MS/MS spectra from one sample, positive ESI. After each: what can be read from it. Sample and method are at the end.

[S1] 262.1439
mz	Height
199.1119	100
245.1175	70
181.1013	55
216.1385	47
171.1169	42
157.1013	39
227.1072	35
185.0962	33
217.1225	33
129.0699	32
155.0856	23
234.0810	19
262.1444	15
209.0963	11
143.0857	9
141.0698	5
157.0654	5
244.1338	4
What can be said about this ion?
Ion formula C15H20NO3+; adduct and structure open. Observed at 6.2 min.

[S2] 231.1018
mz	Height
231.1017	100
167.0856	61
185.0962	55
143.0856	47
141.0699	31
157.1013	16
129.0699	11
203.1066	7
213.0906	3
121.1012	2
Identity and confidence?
Ion formula C14H15O3+; adduct and structure open. Observed at 6.5 min.

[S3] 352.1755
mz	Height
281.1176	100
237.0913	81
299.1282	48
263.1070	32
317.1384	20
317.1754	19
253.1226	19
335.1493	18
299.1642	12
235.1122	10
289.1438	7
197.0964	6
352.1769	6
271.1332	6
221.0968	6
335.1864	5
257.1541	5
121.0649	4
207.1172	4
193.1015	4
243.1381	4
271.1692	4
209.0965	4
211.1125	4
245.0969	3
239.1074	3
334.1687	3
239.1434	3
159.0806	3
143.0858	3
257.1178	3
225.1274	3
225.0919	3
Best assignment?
Ion formula C18H26NO6+; adduct and structure open. Observed at 6.4 min.

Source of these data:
Source given for the study: environmental samples
Instrument: Q Exactive
Study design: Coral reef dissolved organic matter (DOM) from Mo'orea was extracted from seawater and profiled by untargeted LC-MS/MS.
Method: Q Exactive LC-MS/MS, PPL extract
Setting: coral reef, Mo'orea
Material: seawater DOM (PPL extract)
Study: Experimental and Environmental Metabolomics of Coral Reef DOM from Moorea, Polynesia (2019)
